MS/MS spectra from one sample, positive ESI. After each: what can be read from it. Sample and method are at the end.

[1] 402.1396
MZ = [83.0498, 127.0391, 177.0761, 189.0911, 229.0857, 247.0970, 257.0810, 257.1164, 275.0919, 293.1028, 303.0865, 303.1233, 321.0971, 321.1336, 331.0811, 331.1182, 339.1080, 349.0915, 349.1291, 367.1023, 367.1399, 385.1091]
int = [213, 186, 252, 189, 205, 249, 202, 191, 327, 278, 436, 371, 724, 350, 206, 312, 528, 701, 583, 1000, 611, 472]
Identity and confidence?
C17H24NO10+; most likely C17H20O10 as [M+NH4]+. No structure assigned. Confidence 0.95. Retention time: 2.8 min.
Assigned peaks: 83.0498 = C5H7O+; 127.0391 = C6H7O3+; 177.0761 = C7H13O5+; 189.0911 = C12H13O2+; 229.0857 = C14H13O3+; 247.0970 = C14H15O4+; 257.0810 = C15H13O4+; 275.0919 = C15H15O5+; 293.1028 = C15H17O6+; 303.0865 = C16H15O6+ (CH9NO4 lost); 321.0971 = C16H17O7+ (CH7NO3 lost); 331.0811 = C17H15O7+ (H9NO3 lost); 339.1080 = C16H19O8+ (CH5NO2 lost); 349.0915 = C17H17O8+ (2 H2O + NH3 lost); 367.1023 = C17H19O9+ (H2O + NH3 lost)

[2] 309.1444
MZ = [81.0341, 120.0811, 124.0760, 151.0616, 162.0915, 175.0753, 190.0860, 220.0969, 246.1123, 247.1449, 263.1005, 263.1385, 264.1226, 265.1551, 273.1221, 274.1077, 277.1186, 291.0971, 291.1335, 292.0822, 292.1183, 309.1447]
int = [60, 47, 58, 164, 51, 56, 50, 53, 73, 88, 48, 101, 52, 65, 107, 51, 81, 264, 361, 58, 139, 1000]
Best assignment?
Composition C15H21N2O5+; not identified further. Confidence 0.99. Retention time: 2.9 min.
Assigned peaks: 81.0341 = C5H5O+; 120.0811 = C8H10N+; 124.0760 = C7H10NO+; 162.0915 = C10H12NO+; 175.0753 = C11H11O2+; 190.0860 = C11H12NO2+; 220.0969 = C12H14NO3+ (C3H7NO2 lost); 246.1123 = C14H16NO3+ (CH5NO2 lost); 247.1449 = C14H19N2O2+ (CH2O3 lost); 263.1385 = C14H19N2O3+ (CH2O2 lost); 264.1226 = C14H18NO4+ (CH3NO lost); 265.1551 = C14H21N2O3+ (CO2 lost); 274.1077 = C15H16NO4+ (H2O + NH3 lost); 277.1186 = C14H17N2O4+ (CH4O lost); 291.1335 = C15H19N2O4+ (H2O lost); 292.1183 = C15H18NO5+ (NH3 lost); 309.1447 = C15H21N2O5+ (precursor)

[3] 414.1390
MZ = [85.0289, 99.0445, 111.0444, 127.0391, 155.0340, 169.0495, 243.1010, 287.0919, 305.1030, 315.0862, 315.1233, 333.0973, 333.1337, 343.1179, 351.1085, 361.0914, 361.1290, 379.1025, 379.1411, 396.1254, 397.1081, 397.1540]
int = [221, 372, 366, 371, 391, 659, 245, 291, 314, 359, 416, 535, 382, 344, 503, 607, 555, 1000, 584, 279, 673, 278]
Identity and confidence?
Composition C18H24NO10+; not identified further. Confidence 0.99. Retention time: 2.9 min.
Assigned peaks: 85.0289 = C4H5O2+; 99.0445 = C5H7O2+; 111.0444 = C6H7O2+; 127.0391 = C6H7O3+; 155.0340 = C7H7O4+; 169.0495 = C8H9O4+; 243.1010 = C15H15O3+; 287.0919 = C16H15O5+; 305.1030 = C16H17O6+; 315.0862 = C17H15O6+ (CH9NO4 lost); 333.0973 = C17H17O7+ (CH7NO3 lost); 351.1085 = C17H19O8+ (CH5NO2 lost); 361.0914 = C18H17O8+ (2 H2O + NH3 lost); 379.1025 = C18H19O9+ (H2O + NH3 lost)

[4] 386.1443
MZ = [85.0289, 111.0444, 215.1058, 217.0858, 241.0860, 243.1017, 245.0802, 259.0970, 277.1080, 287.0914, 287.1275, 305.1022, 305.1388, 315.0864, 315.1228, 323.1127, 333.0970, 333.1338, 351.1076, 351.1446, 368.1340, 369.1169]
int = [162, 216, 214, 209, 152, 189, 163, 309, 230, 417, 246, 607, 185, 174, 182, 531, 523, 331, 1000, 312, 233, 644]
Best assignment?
Composition C17H24NO9+; not identified further. Confidence 1.00. Retention time: 2.9 min.
Assigned peaks: 85.0289 = C4H5O2+; 111.0444 = C6H7O2+; 217.0858 = C13H13O3+; 241.0860 = C15H13O3+; 243.1017 = C15H15O3+; 259.0970 = C15H15O4+; 277.1080 = C15H17O5+; 287.0914 = C16H15O5+ (CH9NO4 lost); 305.1022 = C16H17O6+ (CH7NO3 lost); 315.0864 = C17H15O6+ (H9NO3 lost); 323.1127 = C16H19O7+ (CH5NO2 lost); 333.0970 = C17H17O7+ (2 H2O + NH3 lost); 351.1076 = C17H19O8+ (H2O + NH3 lost); 368.1340 = C17H22NO8+ (H2O lost)

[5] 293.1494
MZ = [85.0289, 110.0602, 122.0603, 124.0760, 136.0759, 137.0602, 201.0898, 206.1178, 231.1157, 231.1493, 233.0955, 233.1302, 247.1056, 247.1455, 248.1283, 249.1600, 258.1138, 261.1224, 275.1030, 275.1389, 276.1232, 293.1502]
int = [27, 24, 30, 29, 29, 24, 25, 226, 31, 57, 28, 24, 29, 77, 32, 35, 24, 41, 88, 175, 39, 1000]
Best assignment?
Composition C15H21N2O4+; not identified further. Confidence 0.99. Retention time: 2.9 min.
Assigned peaks: 85.0289 = C4H5O2+; 110.0602 = C6H8NO+; 122.0603 = C7H8NO+; 124.0760 = C7H10NO+; 136.0759 = C8H10NO+; 137.0602 = C8H9O2+; 206.1178 = C12H16NO2+ (C3H5NO2 lost); 231.1493 = C14H19N2O+ (CH2O3 lost); 247.1455 = C14H19N2O2+ (CH2O2 lost); 248.1283 = C14H18NO3+ (CH3NO lost); 249.1600 = C14H21N2O2+ (CO2 lost); 258.1138 = C15H16NO3+ (H2O + NH3 lost); 275.1389 = C15H19N2O3+ (H2O lost); 276.1232 = C15H18NO4+ (NH3 lost); 293.1502 = C15H21N2O4+ (precursor)
Ranked candidates for C15H20N2O4 [M+H]+: 0.06 Epiderstatin, CC1CC(C)C(O)=NC1=CC(=O)CC1CC(=O)N=C(O)C1; 0.05 Bripiodionen, CC(C)C1OC(=C2C(=O)C(CC(N)=O)N=C2O)C=CC1C; 0.89 other

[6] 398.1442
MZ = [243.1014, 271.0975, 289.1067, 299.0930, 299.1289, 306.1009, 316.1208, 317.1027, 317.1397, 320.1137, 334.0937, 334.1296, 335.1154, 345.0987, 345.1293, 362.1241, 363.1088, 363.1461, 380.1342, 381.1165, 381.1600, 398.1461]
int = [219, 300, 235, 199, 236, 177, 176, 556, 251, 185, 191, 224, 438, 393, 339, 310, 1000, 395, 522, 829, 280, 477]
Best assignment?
Composition C18H24NO9+; not identified further. Confidence 0.95. Retention time: 2.9 min.
Assigned peaks: 243.1014 = C15H15O3+; 271.0975 = C16H15O4+; 289.1067 = C16H17O5+; 299.0930 = C17H15O5+ (CH9NO4 lost); 317.1027 = C17H17O6+ (CH7NO3 lost); 320.1137 = C16H18NO6+ (C2H6O3 lost); 334.0937 = C16H16NO7+ (C2H8O2 lost); 334.1296 = C17H20NO6+ (CH2O2 + H2O lost); 345.0987 = C18H17O7+ (2 H2O + NH3 lost); 362.1241 = C18H20NO7+ (2 H2O lost); 363.1088 = C18H19O8+ (H2O + NH3 lost); 380.1342 = C18H22NO8+ (H2O lost); 398.1461 = C18H24NO9+ (precursor)

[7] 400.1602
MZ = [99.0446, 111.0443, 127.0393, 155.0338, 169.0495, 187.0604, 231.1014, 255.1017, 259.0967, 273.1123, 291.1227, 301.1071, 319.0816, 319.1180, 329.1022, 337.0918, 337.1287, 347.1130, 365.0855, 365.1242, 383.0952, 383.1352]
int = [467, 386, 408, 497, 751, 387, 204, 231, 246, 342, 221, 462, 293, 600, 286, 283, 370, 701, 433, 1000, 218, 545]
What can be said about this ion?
Composition C18H26NO9+; not identified further. Confidence 1.00. Retention time: 3.0 min.
Assigned peaks: 99.0446 = C5H7O2+; 111.0443 = C6H7O2+; 127.0393 = C6H7O3+; 155.0338 = C7H7O4+; 169.0495 = C8H9O4+; 187.0604 = C8H11O5+; 231.1014 = C14H15O3+; 255.1017 = C16H15O3+; 259.0967 = C15H15O4+; 273.1123 = C16H17O4+; 291.1227 = C16H19O5+; 301.1071 = C17H17O5+ (CH9NO4 lost); 319.0816 = C16H15O7+ (C2H11NO2 lost); 319.1180 = C17H19O6+ (CH7NO3 lost); 329.1022 = C18H17O6+ (H9NO3 lost); 337.0918 = C16H17O8+ (C2H9NO lost); 337.1287 = C17H21O7+ (CH5NO2 lost); 347.1130 = C18H19O7+ (2 H2O + NH3 lost); 365.1242 = C18H21O8+ (H2O + NH3 lost); 383.1352 = C18H23O9+ (NH3 lost)

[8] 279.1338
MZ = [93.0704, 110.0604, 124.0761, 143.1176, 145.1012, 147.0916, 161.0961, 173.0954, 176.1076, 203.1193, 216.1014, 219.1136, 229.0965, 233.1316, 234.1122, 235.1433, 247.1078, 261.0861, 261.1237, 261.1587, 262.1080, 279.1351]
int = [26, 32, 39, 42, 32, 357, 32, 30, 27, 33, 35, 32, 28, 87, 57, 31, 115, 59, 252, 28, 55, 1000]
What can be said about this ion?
Composition C14H19N2O4+; not identified further. Confidence 0.95. Retention time: 3.0 min.
Assigned peaks: 93.0704 = C7H9+; 110.0604 = C6H8NO+; 124.0761 = C7H10NO+; 143.1176 = C7H15N2O+; 147.0916 = C9H11N2+; 161.0961 = C11H13O+; 173.0954 = C12H13O+; 176.1076 = C11H14NO+; 216.1014 = C13H14NO2+ (CH5NO2 lost); 219.1136 = C12H15N2O2+ (C2H4O2 lost); 234.1122 = C13H16NO3+ (CH3NO lost); 247.1078 = C13H15N2O3+ (CH4O lost); 261.1237 = C14H17N2O3+ (H2O lost); 262.1080 = C14H16NO4+ (NH3 lost); 279.1351 = C14H19N2O4+ (precursor)

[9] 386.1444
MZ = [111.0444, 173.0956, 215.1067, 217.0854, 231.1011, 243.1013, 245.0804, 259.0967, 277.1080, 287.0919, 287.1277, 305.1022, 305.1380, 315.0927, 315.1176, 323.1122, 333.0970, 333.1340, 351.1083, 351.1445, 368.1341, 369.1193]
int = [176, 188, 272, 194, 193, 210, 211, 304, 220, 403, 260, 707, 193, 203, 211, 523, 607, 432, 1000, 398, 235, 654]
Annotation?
Composition C17H24NO9+; not identified further. Confidence 1.00. Retention time: 3.0 min.
Assigned peaks: 111.0444 = C6H7O2+; 173.0956 = C12H13O+; 215.1067 = C14H15O2+; 217.0854 = C13H13O3+; 231.1011 = C14H15O3+; 243.1013 = C15H15O3+; 245.0804 = C14H13O4+; 259.0967 = C15H15O4+; 277.1080 = C15H17O5+; 287.0919 = C16H15O5+ (CH9NO4 lost); 305.1022 = C16H17O6+ (CH7NO3 lost); 323.1122 = C16H19O7+ (CH5NO2 lost); 333.0970 = C17H17O7+ (2 H2O + NH3 lost); 351.1083 = C17H19O8+ (H2O + NH3 lost); 368.1341 = C17H22NO8+ (H2O lost); 369.1193 = C17H21O9+ (NH3 lost)

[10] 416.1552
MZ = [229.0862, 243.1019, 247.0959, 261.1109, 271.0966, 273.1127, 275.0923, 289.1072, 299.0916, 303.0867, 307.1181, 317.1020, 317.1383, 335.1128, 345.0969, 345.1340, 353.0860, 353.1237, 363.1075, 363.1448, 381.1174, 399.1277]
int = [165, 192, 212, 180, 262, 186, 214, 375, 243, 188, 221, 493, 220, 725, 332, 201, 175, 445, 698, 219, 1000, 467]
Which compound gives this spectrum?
C18H26NO10+; most likely C18H22O10 as [M+NH4]+. No structure assigned. Confidence 0.97. Retention time: 3.0 min.
Assigned peaks: 243.1019 = C15H15O3+; 271.0966 = C16H15O4+; 273.1127 = C16H17O4+; 275.0923 = C15H15O5+; 289.1072 = C16H17O5+; 299.0916 = C17H15O5+; 303.0867 = C16H15O6+; 307.1181 = C16H19O6+; 317.1020 = C17H17O6+ (CH9NO4 lost); 335.1128 = C17H19O7+ (CH7NO3 lost); 345.0969 = C18H17O7+ (H9NO3 lost); 353.0860 = C16H17O9+ (C2H9NO lost); 353.1237 = C17H21O8+ (CH5NO2 lost); 363.1075 = C18H19O8+ (2 H2O + NH3 lost); 381.1174 = C18H21O9+ (H2O + NH3 lost); 399.1277 = C18H23O10+ (NH3 lost)

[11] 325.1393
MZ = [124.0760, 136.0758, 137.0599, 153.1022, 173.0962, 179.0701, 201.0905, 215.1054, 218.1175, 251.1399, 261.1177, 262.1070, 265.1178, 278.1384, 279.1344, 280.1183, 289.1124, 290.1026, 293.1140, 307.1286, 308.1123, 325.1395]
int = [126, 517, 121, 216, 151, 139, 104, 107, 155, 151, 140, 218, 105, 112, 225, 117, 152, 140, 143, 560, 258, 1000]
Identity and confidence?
Composition C15H21N2O6+; not identified further. Confidence 0.99. Retention time: 3.1 min.
Assigned peaks: 124.0760 = C7H10NO+; 136.0758 = C8H10NO+; 137.0599 = C8H9O2+; 153.1022 = C8H13N2O+; 173.0962 = C12H13O+; 179.0701 = C10H11O3+; 201.0905 = C13H13O2+; 218.1175 = C13H16NO2+; 251.1399 = C13H19N2O3+ (C2H2O3 lost); 262.1070 = C14H16NO4+ (CH5NO2 lost); 265.1178 = C13H17N2O4+ (C2H4O2 lost); 279.1344 = C14H19N2O4+ (CH2O2 lost); 280.1183 = C14H18NO5+ (CH3NO lost); 290.1026 = C15H16NO5+ (H2O + NH3 lost); 293.1140 = C14H17N2O5+ (CH4O lost); 307.1286 = C15H19N2O5+ (H2O lost); 308.1123 = C15H18NO6+ (NH3 lost); 325.1395 = C15H21N2O6+ (precursor)

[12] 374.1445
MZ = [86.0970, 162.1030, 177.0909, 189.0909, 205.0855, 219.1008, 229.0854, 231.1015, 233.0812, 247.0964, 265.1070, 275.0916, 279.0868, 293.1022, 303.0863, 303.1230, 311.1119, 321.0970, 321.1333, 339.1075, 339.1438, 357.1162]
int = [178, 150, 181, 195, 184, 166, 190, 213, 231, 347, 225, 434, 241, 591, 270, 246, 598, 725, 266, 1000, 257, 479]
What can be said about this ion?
Composition C16H24NO9+; not identified further. Confidence 1.00. Retention time: 3.1 min.
Assigned peaks: 177.0909 = C11H13O2+; 189.0909 = C12H13O2+; 205.0855 = C12H13O3+; 229.0854 = C14H13O3+; 231.1015 = C14H15O3+; 233.0812 = C13H13O4+; 247.0964 = C14H15O4+; 265.1070 = C14H17O5+; 275.0916 = C15H15O5+ (CH9NO4 lost); 279.0868 = C14H15O6+ (C2H9NO3 lost); 293.1022 = C15H17O6+ (CH7NO3 lost); 303.0863 = C16H15O6+ (H9NO3 lost); 311.1119 = C15H19O7+ (CH5NO2 lost); 321.0970 = C16H17O7+ (2 H2O + NH3 lost); 339.1075 = C16H19O8+ (H2O + NH3 lost)

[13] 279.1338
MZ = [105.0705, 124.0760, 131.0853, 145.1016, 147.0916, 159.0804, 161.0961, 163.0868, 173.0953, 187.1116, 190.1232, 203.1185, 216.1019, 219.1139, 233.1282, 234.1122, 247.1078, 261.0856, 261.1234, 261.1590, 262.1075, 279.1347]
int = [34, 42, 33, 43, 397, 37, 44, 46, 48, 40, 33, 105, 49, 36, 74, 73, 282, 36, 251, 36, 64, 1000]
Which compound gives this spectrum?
Composition C14H19N2O4+; not identified further. Confidence 0.95. Retention time: 3.1 min.
Assigned peaks: 105.0705 = C8H9+; 124.0760 = C7H10NO+; 131.0853 = C10H11+; 147.0916 = C9H11N2+; 159.0804 = C11H11O+; 161.0961 = C11H13O+; 163.0868 = C9H11N2O+; 187.1116 = C13H15O+ (CH4N2O3 lost); 190.1232 = C12H16NO+ (C2H3NO3 lost); 203.1185 = C12H15N2O+ (C2H4O3 lost); 216.1019 = C13H14NO2+ (CH5NO2 lost); 219.1139 = C12H15N2O2+ (C2H4O2 lost); 233.1282 = C13H17N2O2+ (CH2O2 lost); 234.1122 = C13H16NO3+ (CH3NO lost); 247.1078 = C13H15N2O3+ (CH4O lost); 261.1234 = C14H17N2O3+ (H2O lost); 262.1075 = C14H16NO4+ (NH3 lost); 279.1347 = C14H19N2O4+ (precursor)

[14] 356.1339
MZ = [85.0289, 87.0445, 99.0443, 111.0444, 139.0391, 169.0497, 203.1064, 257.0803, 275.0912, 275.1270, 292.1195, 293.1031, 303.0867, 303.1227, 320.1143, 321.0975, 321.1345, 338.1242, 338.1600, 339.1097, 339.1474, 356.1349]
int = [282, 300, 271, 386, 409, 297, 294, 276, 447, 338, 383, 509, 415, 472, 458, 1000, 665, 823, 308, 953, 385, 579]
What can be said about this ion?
Composition C16H22NO8+; not identified further. Confidence 0.99. Retention time: 3.1 min.
Assigned peaks: 85.0289 = C4H5O2+; 87.0445 = C4H7O2+; 99.0443 = C5H7O2+; 111.0444 = C6H7O2+; 139.0391 = C7H7O3+; 169.0497 = C8H9O4+; 203.1064 = C13H15O2+; 257.0803 = C15H13O4+ (CH9NO4 lost); 275.0912 = C15H15O5+ (CH7NO3 lost); 292.1195 = C15H18NO5+ (CH2O2 + H2O lost); 293.1031 = C15H17O6+ (CH5NO2 lost); 303.0867 = C16H15O6+ (2 H2O + NH3 lost); 320.1143 = C16H18NO6+ (2 H2O lost); 321.0975 = C16H17O7+ (H2O + NH3 lost); 338.1242 = C16H20NO7+ (H2O lost); 356.1349 = C16H22NO8+ (precursor)

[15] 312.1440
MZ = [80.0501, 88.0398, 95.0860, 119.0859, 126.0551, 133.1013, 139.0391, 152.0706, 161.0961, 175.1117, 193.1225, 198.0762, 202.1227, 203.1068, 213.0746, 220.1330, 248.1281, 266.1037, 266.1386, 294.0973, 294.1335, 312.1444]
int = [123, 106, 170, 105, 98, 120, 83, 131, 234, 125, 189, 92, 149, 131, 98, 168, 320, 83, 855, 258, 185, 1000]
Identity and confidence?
C15H22NO6+; most likely C15H21NO6 as [M+H]+. No structure assigned. Class: Carboxylic acids and derivatives. Confidence 0.95. Retention time: 3.1 min.
Assigned peaks: 80.0501 = C5H6N+; 88.0398 = C3H6NO2+; 95.0860 = C7H11+; 119.0859 = C9H11+; 126.0551 = C6H8NO2+; 139.0391 = C7H7O3+; 152.0706 = C8H10NO2+; 161.0961 = C11H13O+; 175.1117 = C12H15O+; 193.1225 = C12H17O2+; 198.0762 = C9H12NO4+; 202.1227 = C13H16NO+; 203.1068 = C13H15O2+; 220.1330 = C13H18NO2+ (C2H4O4 lost); 248.1281 = C14H18NO3+ (CH2O2 + H2O lost); 266.1037 = C13H16NO5+ (C2H6O lost); 266.1386 = C14H20NO4+ (CH2O2 lost); 294.1335 = C15H20NO5+ (H2O lost); 312.1444 = C15H22NO6+ (precursor)
Ranked candidates for C15H21NO6 [M+H]+: 0.45 Domoic acid, CC(=CC=CC(C)C(=O)O)C1CNC(C(=O)O)C1CC(=O)O; 0.55 other

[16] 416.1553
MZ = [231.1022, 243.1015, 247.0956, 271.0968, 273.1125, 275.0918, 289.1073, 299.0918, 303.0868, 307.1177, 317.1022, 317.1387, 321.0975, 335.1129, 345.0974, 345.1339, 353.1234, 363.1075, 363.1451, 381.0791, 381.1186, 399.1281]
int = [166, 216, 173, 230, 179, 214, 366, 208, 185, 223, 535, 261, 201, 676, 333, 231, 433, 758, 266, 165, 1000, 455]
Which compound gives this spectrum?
C18H26NO10+; most likely C18H22O10 as [M+NH4]+. No structure assigned. Confidence 0.98. Retention time: 3.1 min.
Assigned peaks: 231.1022 = C14H15O3+; 243.1015 = C15H15O3+; 271.0968 = C16H15O4+; 273.1125 = C16H17O4+; 275.0918 = C15H15O5+; 289.1073 = C16H17O5+; 299.0918 = C17H15O5+; 303.0868 = C16H15O6+; 307.1177 = C16H19O6+; 317.1022 = C17H17O6+ (CH9NO4 lost); 321.0975 = C16H17O7+ (C2H9NO3 lost); 335.1129 = C17H19O7+ (CH7NO3 lost); 345.0974 = C18H17O7+ (H9NO3 lost); 353.1234 = C17H21O8+ (CH5NO2 lost); 363.1075 = C18H19O8+ (2 H2O + NH3 lost); 381.1186 = C18H21O9+ (H2O + NH3 lost); 399.1281 = C18H23O10+ (NH3 lost)

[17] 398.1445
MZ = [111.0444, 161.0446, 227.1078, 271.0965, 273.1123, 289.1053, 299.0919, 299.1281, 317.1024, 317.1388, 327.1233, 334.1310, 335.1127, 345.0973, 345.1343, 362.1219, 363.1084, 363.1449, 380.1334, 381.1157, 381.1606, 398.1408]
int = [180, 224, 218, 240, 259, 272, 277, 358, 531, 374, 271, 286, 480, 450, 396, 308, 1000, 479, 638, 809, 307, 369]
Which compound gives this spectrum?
Composition C18H24NO9+; not identified further. Confidence 0.95. Retention time: 3.1 min.
Assigned peaks: 111.0444 = C6H7O2+; 161.0446 = C6H9O5+; 227.1078 = C15H15O2+; 271.0965 = C16H15O4+; 273.1123 = C16H17O4+; 299.0919 = C17H15O5+ (CH9NO4 lost); 317.1024 = C17H17O6+ (CH7NO3 lost); 335.1127 = C17H19O7+ (CH5NO2 lost); 345.0973 = C18H17O7+ (2 H2O + NH3 lost); 363.1084 = C18H19O8+ (H2O + NH3 lost); 380.1334 = C18H22NO8+ (H2O lost); 398.1408 = C18H24NO9+ (precursor)

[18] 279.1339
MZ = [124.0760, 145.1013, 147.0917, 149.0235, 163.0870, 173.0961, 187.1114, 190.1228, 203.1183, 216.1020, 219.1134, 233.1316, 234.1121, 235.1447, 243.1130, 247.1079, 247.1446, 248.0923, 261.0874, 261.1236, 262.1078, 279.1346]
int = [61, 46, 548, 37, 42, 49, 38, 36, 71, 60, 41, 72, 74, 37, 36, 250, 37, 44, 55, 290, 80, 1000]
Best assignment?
Composition C14H19N2O4+; not identified further. Confidence 0.95. Retention time: 3.2 min.
Assigned peaks: 124.0760 = C7H10NO+; 147.0917 = C9H11N2+; 149.0235 = C8H5O3+; 163.0870 = C9H11N2O+; 173.0961 = C12H13O+; 187.1114 = C13H15O+ (CH4N2O3 lost); 190.1228 = C12H16NO+ (C2H3NO3 lost); 203.1183 = C12H15N2O+ (C2H4O3 lost); 216.1020 = C13H14NO2+ (CH5NO2 lost); 219.1134 = C12H15N2O2+ (C2H4O2 lost); 234.1121 = C13H16NO3+ (CH3NO lost); 235.1447 = C13H19N2O2+ (CO2 lost); 243.1130 = C14H15N2O2+ (2 H2O lost); 247.1079 = C13H15N2O3+ (CH4O lost); 248.0923 = C13H14NO4+ (CH5N lost); 261.1236 = C14H17N2O3+ (H2O lost); 262.1078 = C14H16NO4+ (NH3 lost); 279.1346 = C14H19N2O4+ (precursor)

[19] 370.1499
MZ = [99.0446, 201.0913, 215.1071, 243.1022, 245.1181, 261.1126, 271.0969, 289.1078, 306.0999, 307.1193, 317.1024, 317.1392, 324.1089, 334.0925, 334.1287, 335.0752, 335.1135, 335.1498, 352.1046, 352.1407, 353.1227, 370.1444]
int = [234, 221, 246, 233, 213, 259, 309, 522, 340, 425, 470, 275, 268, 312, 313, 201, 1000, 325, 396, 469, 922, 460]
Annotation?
Composition C17H24NO8+; not identified further. Confidence 1.00. Retention time: 3.2 min.
Assigned peaks: 99.0446 = C5H7O2+; 201.0913 = C13H13O2+; 215.1071 = C14H15O2+; 243.1022 = C15H15O3+; 245.1181 = C15H17O3+; 261.1126 = C15H17O4+; 271.0969 = C16H15O4+ (CH9NO4 lost); 289.1078 = C16H17O5+ (CH7NO3 lost); 307.1193 = C16H19O6+ (CH5NO2 lost); 317.1024 = C17H17O6+ (2 H2O + NH3 lost); 324.1089 = C15H18NO7+ (C2H6O lost); 334.1287 = C17H20NO6+ (2 H2O lost); 335.1135 = C17H19O7+ (H2O + NH3 lost); 352.1407 = C17H22NO7+ (H2O lost); 353.1227 = C17H21O8+ (NH3 lost)

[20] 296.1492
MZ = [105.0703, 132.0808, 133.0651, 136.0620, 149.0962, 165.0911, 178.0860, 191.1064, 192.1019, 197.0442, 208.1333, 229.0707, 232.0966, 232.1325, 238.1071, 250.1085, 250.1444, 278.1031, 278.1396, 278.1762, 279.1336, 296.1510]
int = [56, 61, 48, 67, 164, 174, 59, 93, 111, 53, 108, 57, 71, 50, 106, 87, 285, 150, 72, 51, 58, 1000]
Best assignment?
C15H22NO5+; most likely C15H21NO5 as [M+H]+. No structure assigned. Confidence 0.86. Retention time: 3.2 min.
Assigned peaks: 105.0703 = C8H9+; 132.0808 = C9H10N+; 133.0651 = C9H9O+; 149.0962 = C10H13O+; 165.0911 = C10H13O2+; 178.0860 = C10H12NO2+; 191.1064 = C12H15O2+; 192.1019 = C11H14NO2+; 197.0442 = C9H9O5+ (C6H13N lost); 208.1333 = C12H18NO2+ (C3H4O3 lost); 232.0966 = C13H14NO3+ (C2H8O2 lost); 238.1071 = C12H16NO4+ (C3H6O lost); 250.1085 = C13H16NO4+ (C2H6O lost); 250.1444 = C14H20NO3+ (CH2O2 lost); 278.1396 = C15H20NO4+ (H2O lost); 296.1510 = C15H22NO5+ (precursor)

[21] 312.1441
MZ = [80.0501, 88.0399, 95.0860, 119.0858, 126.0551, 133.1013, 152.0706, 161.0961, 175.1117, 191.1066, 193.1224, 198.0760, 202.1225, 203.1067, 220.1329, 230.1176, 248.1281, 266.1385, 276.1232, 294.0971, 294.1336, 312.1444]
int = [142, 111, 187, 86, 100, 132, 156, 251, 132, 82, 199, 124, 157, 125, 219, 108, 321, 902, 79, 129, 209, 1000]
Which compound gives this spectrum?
C15H22NO6+; most likely C15H21NO6 as [M+H]+. No structure assigned. Class: Carboxylic acids and derivatives. Confidence 0.97. Retention time: 3.2 min.
Assigned peaks: 80.0501 = C5H6N+; 88.0399 = C3H6NO2+; 95.0860 = C7H11+; 119.0858 = C9H11+; 126.0551 = C6H8NO2+; 152.0706 = C8H10NO2+; 161.0961 = C11H13O+; 175.1117 = C12H15O+; 191.1066 = C12H15O2+; 193.1224 = C12H17O2+; 198.0760 = C9H12NO4+; 202.1225 = C13H16NO+; 203.1067 = C13H15O2+; 220.1329 = C13H18NO2+ (C2H4O4 lost); 230.1176 = C14H16NO2+ (CH6O4 lost); 248.1281 = C14H18NO3+ (CH2O2 + H2O lost); 266.1385 = C14H20NO4+ (CH2O2 lost); 276.1232 = C15H18NO4+ (2 H2O lost); 294.1336 = C15H20NO5+ (H2O lost); 312.1444 = C15H22NO6+ (precursor)
Ranked candidates for C15H21NO6 [M+H]+: 0.47 Domoic acid, CC(=CC=CC(C)C(=O)O)C1CNC(C(=O)O)C1CC(=O)O; 0.53 other

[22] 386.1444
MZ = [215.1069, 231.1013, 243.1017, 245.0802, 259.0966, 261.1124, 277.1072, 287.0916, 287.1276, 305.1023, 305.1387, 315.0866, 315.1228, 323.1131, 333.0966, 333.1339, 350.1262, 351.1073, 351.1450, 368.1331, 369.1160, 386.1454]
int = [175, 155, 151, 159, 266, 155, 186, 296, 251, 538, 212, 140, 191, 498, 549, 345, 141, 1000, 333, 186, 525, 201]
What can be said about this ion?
C17H24NO9+; most likely C17H20O9 as [M+NH4]+. No structure assigned. Confidence 0.96. Retention time: 3.2 min.
Assigned peaks: 215.1069 = C14H15O2+; 231.1013 = C14H15O3+; 243.1017 = C15H15O3+; 259.0966 = C15H15O4+; 261.1124 = C15H17O4+; 277.1072 = C15H17O5+; 287.0916 = C16H15O5+ (CH9NO4 lost); 305.1023 = C16H17O6+ (CH7NO3 lost); 315.0866 = C17H15O6+ (H9NO3 lost); 323.1131 = C16H19O7+ (CH5NO2 lost); 333.0966 = C17H17O7+ (2 H2O + NH3 lost); 351.1073 = C17H19O8+ (H2O + NH3 lost); 386.1454 = C17H24NO9+ (precursor)

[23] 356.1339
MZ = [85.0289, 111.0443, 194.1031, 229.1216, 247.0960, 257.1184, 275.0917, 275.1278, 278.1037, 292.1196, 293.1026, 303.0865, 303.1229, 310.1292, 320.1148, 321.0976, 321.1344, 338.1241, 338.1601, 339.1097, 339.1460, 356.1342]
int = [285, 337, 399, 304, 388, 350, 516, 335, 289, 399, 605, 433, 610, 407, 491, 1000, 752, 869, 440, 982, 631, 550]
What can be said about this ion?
Composition C16H22NO8+; not identified further. Confidence 0.94. Retention time: 3.2 min.
Assigned peaks: 85.0289 = C4H5O2+; 111.0443 = C6H7O2+; 194.1031 = C7H16NO5+; 247.0960 = C14H15O4+; 275.0917 = C15H15O5+ (CH7NO3 lost); 278.1037 = C14H16NO5+ (C2H6O3 lost); 292.1196 = C15H18NO5+ (CH2O2 + H2O lost); 293.1026 = C15H17O6+ (CH5NO2 lost); 303.0865 = C16H15O6+ (2 H2O + NH3 lost); 310.1292 = C15H20NO6+ (CH2O2 lost); 321.0976 = C16H17O7+ (H2O + NH3 lost); 338.1241 = C16H20NO7+ (H2O lost); 356.1342 = C16H22NO8+ (precursor)

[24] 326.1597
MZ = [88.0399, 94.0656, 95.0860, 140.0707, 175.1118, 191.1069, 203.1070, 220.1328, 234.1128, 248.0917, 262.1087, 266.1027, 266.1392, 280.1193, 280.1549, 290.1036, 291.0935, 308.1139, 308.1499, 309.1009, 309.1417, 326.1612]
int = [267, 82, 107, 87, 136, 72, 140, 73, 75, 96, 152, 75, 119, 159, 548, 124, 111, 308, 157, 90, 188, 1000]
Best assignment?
C16H24NO6+; most likely C16H23NO6 as [M+H]+. No structure assigned. Confidence 0.94. Retention time: 3.2 min.
Assigned peaks: 88.0399 = C3H6NO2+; 94.0656 = C6H8N+; 95.0860 = C7H11+; 140.0707 = C7H10NO2+; 175.1118 = C12H15O+; 191.1069 = C12H15O2+; 203.1070 = C13H15O2+; 220.1328 = C13H18NO2+; 234.1128 = C13H16NO3+ (C3H8O3 lost); 248.0917 = C13H14NO4+ (C3H10O2 lost); 262.1087 = C14H16NO4+ (C2H8O2 lost); 266.1027 = C13H16NO5+ (C3H8O lost); 266.1392 = C14H20NO4+ (C2H4O2 lost); 280.1193 = C14H18NO5+ (C2H6O lost); 280.1549 = C15H22NO4+ (CH2O2 lost); 308.1499 = C16H22NO5+ (H2O lost); 326.1612 = C16H24NO6+ (precursor)

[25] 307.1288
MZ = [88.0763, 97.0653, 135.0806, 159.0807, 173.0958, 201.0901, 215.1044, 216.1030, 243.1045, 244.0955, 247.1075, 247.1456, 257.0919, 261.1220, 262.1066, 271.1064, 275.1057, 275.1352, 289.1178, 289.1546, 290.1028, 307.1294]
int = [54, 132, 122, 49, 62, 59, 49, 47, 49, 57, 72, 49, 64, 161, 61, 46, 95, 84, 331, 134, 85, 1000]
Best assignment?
Composition C15H19N2O5+; not identified further. Confidence 0.99. Retention time: 3.3 min.
Assigned peaks: 88.0763 = C4H10NO+; 97.0653 = C6H9O+; 135.0806 = C9H11O+; 159.0807 = C11H11O+; 173.0958 = C12H13O+; 216.1030 = C13H14NO2+ (C2H5NO3 lost); 247.1075 = C13H15N2O3+ (C2H4O2 lost); 257.0919 = C14H13N2O3+ (CH6O2 lost); 289.1178 = C15H17N2O4+ (H2O lost); 290.1028 = C15H16NO5+ (NH3 lost); 307.1294 = C15H19N2O5+ (precursor)

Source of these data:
Source given for the study: environmental samples
Acquired on: Q Exactive
Preparation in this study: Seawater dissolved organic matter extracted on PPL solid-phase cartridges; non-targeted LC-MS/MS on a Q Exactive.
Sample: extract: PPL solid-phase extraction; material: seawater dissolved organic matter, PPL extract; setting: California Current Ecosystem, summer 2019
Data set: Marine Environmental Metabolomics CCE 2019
